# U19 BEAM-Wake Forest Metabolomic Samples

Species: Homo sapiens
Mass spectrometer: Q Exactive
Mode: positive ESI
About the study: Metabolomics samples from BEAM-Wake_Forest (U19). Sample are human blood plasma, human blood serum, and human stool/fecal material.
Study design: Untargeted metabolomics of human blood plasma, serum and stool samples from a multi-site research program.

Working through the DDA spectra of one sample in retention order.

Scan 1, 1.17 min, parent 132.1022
strong (>30%): 86.0965 [C5H12N+ loss of CH2O2]
medium (5-30%): 69.0702 [C5H9+ loss of CH5NO2] 72.9374 87.0999 90.9477 113.9639
weak (<5%): 97.0285
Annotation?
Likely formula C6H13NO2 ([M+H]+, ion C6H14NO2+). Likely class: Carboxylic acids and derivatives.
Candidates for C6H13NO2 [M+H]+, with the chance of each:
0.11 Leucine, CC(C)CC(N)C(=O)O
0.11 Isoleucine, CCC(C)C(N)C(=O)O
0.05 Norleucine, CCCCC(N)C(=O)O
0.73 other

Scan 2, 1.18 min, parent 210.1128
strong (>30%): 105.0336 [C7H5O+ loss of C4H11NO2] 149.0599 [C9H9O2+ loss of C2H7NO]
medium (5-30%): 62.0605 [C2H8NO+ loss of C9H8O2] 87.0441 [C4H7O2+ loss of C7H9NO] 107.0493 [C7H7O+ loss of C4H9NO2] 140.0348 [C6H6NO3+ loss of C5H10] 192.1024 [C11H14NO2+ loss of H2O] 193.9306 197.0561 210.1129 [C11H16NO3+ (precursor)]
What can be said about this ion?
Ion formula C11H16NO3+; adduct and structure open.
Candidates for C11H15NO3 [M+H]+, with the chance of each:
0.06 NCCOC(=O)CCc1ccccc1O
0.05 N-(2-hydroxyethyl)-3-(4-hydroxyphenyl)propanamide, O=C(CCc1ccc(O)cc1)NCCO
0.04 N-(2-hydroxyethyl)-3-(2-hydroxyphenyl)propanamide, O=C(CCc1ccccc1O)NCCO
0.85 other

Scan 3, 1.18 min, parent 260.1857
strong (>30%): 86.0602 [C4H8NO+ loss of C9H18O3] 86.0966 [C5H12N+ loss of C8H14O4] 143.1069 [C8H15O2+ loss of C5H11NO2] 144.0810 [C10H10N+ loss of C3H16O4] 159.0918 245.0920 260.1854 [C13H26NO4+ (precursor)]
medium (5-30%): 95.0491 [C6H7O+ loss of C7H19NO3] 125.0964 [C8H13O+ loss of C5H13NO3] 227.0913
Which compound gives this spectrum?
Ion formula C13H26NO4+; adduct and structure open.

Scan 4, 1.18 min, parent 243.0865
strong (>30%): 140.0472 [C7H8O3+•] 155.0704 [C8H11O3+ loss of C3H4O3] 181.0498 [C9H9O4+ loss of C2H6O2] 198.1129
medium (5-30%): 123.0442 [C7H7O2+ loss of C4H8O4] 137.0601 [C8H9O2+ loss of C3H6O4] 165.0548 [C9H9O3+ loss of C2H6O3] 193.0499 [C10H9O4+ loss of CH6O2] 207.0654 [C11H11O4+ loss of 2 H2O] 225.0757 [C11H13O5+ loss of H2O]
Which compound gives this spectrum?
Ion C11H15O6+; neutral C11H14O6, RDBE 5; structure open.

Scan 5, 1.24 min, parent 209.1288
strong (>30%): 149.0599 [C9H9O2+ loss of C2H8N2] 209.1287 [C11H17N2O2+ (precursor)]
medium (5-30%): 62.0605 [C2H8NO+ loss of C9H9NO] 87.0441 [C4H7O2+ loss of C7H10N2] 105.0337 [C7H5O+ loss of C4H12N2O] 107.0493 [C7H7O+ loss of C4H10N2O] 109.0762 [C6H9N2+ loss of C5H8O2] 147.0919 [C9H11N2+ loss of C2H6O2] 187.9171 192.1021 [C11H14NO2+ loss of NH3]
Identity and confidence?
Ion formula probably C11H17N2O2+.

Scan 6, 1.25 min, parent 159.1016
strong (>30%): 97.0649 [C6H9O+ loss of C2H6O2] 113.9639 141.0914 [C8H13O2+ loss of H2O]
medium (5-30%): 55.9349 81.0700 [C6H9+ loss of C2H6O3] 95.0856 [C7H11+ loss of CH2O2 + H2O] 98.0682 123.0807 [C8H11O+ loss of 2 H2O] 128.9510 131.9746
Annotation?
Likely formula C8H14O3 ([M+H]+, ion C8H15O3+).
Candidates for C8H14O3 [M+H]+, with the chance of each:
0.10 3-(oxan-2-yl)propanoic acid, O=C(O)CCC1CCCCO1
0.90 other

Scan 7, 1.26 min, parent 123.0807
strong (>30%): 67.0546 [C5H7+ loss of C3H4O] 95.0856 [C7H11+ loss of CO] 123.0807 [C8H11O+ (precursor)]
medium (5-30%): 79.0182 [C5H3O+ loss of C3H8] 79.0544 [C6H7+ loss of C2H4O] 81.0701 [C6H9+ loss of C2H2O] 93.0699 [C7H9+ loss of CH2O] 95.0491 [C6H7O+ loss of C2H4] 96.0444 107.0856
Identity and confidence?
Ion formula C8H11O+; adduct and structure open.

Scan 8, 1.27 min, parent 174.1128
strong (>30%): 97.0649 [C6H9O+ loss of C2H7NO2] 100.0757 141.0914
medium (5-30%): 69.0702 [C5H9+ loss of C3H7NO3] 95.0856 [C7H11+ loss of CH5NO3] 111.0806 [C7H11O+ loss of CH5NO2] 139.0757 [C8H11O2+ loss of H2O + NH3] 155.1068 156.1020 [C8H14NO2+ loss of H2O] 157.0859 [C8H13O3+ loss of NH3]
What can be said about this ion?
Ion formula C8H16NO3+; adduct and structure open.

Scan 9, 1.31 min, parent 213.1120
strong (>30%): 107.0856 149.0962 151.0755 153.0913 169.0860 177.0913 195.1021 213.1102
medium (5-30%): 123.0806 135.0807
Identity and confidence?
No annotation.

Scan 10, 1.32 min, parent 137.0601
strong (>30%): 81.0700 [C6H9+ loss of C2O2] 91.0543 [C7H7+ loss of CH2O2] 109.0650 [C7H9O+ loss of CO] 137.0601 [C8H9O2+ (precursor)]
medium (5-30%): 79.0544 [C6H7+ loss of C2H2O2] 93.0700 [C7H9+ loss of CO2] 97.0649 111.0442 [C6H7O2+ loss of C2H2] 119.0495 [C8H7O+ loss of H2O] 128.9512
Which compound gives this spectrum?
Ion formula C8H9O2+; adduct and structure open.

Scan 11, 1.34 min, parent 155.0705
strong (>30%): 67.0546 [C5H7+ loss of C3H4O3] 81.0700 [C6H9+ loss of C2H2O3] 95.0492 [C6H7O+ loss of C2H4O2] 97.0649 [C6H9O+ loss of C2H2O2] 99.0441 [C5H7O2+ loss of C3H4O] 109.0650 [C7H9O+ loss of CH2O2] 111.0442 [C6H7O2+ loss of C2H4O] 113.9639 137.0601 [C8H9O2+ loss of H2O] 155.0704 [C8H11O3+ (precursor)]
Which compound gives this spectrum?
Ion formula C8H11O3+; adduct and structure open.

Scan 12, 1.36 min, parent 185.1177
strong (>30%): 85.0649 [C5H9O+ loss of C5H8O2] 107.0857 [C8H11+ loss of C2H6O3] 109.0650 [C7H9O+ loss of C3H8O2] 149.0963 [C10H13O+ loss of 2 H2O] 167.1068 [C10H15O2+ loss of H2O]
medium (5-30%): 81.0701 [C6H9+ loss of C4H8O3] 121.1014 [C9H13+ loss of CH2O2 + H2O] 123.0807 [C8H11O+ loss of C2H6O2] 125.0964 [C8H13O+ loss of C2H4O2] 131.0859 [C10H11+ loss of 3 H2O]
Identity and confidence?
Likely formula C10H16O3 ([M+H]+, ion C10H17O3+).
Candidates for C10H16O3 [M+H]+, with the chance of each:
0.14 3-isopropenyl-6-oxoheptanoic acid, C=C(C)C(CCC(C)=O)CC(=O)O
0.86 other
